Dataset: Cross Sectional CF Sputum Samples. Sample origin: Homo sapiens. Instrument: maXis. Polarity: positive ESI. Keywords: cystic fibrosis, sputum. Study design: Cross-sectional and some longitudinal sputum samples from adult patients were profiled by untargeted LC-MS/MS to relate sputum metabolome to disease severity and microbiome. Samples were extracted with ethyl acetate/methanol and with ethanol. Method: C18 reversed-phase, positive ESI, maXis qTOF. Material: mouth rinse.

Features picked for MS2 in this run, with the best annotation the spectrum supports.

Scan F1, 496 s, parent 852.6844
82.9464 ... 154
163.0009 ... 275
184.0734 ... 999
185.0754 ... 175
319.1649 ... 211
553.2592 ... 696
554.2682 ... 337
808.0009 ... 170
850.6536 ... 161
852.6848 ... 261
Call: [M+H]+ of PC O-42:4, C50H94NO7P (rule-based lipid annotation).
Peak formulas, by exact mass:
852.6848: C50H95NO7P+ (precursor)
319.1649: C15H28O5P+
184.0734: C5H15NO4P+
163.0009: CH8O7P+

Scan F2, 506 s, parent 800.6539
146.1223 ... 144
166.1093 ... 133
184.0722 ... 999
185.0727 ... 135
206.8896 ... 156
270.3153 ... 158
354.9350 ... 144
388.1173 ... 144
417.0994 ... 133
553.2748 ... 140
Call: ether phosphatidylcholine; PC O-38:2; C46H90NO7P; [M+H]+.
Peak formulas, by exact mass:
270.3153: C18H40N+
184.0722: C5H15NO4P+

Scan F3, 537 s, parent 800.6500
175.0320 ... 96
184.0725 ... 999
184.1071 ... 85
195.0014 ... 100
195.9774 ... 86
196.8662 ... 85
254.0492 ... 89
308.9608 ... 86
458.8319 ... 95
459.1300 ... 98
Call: Lipid: PC O-38:2 (C46H90NO7P, [M+H]+).
Peak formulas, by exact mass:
184.0725: C5H15NO4P+

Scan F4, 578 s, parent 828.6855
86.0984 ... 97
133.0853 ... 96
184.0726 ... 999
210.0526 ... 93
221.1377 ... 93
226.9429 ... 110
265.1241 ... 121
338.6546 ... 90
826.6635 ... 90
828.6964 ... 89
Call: ether phosphatidylcholine; PC O-40:2; C48H94NO7P; [M+H]+.
Peak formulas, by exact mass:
265.1241: C18H17O2+
210.0526: C6H13NO5P+
184.0726: C5H15NO4P+

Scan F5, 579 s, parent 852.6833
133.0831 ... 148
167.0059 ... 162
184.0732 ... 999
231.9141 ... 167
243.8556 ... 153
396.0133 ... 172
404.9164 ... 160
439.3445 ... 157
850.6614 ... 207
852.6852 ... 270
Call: Lipid: PC O-42:4 (C50H94NO7P, [M+H]+).
Peak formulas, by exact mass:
852.6852: C50H95NO7P+ (precursor)
184.0732: C5H15NO4P+

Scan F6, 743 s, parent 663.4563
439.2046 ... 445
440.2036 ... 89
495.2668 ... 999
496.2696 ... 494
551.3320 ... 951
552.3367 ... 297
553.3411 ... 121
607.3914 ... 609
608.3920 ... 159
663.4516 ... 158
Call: Level 3: C42H63O4P | [M+H]+ | Tris(2,4-di-tert-butylphenyl)phosphate or isomer | CC(C)(C)c1ccc(OP(=O)(Oc2ccc(C(C)(C)C)cc2C(C)(C)C)Oc2ccc(C(C)(C)C)cc2C(C)(C)C)c(C(C)(C)C)c1.
Peak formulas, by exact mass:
663.4516: C42H64O4P+ (precursor)
607.3914: C38H56O4P+ (loss of C4H8)
551.3320: C34H48O4P+
495.2668: C30H40O4P+
439.2046: C26H32O4P+
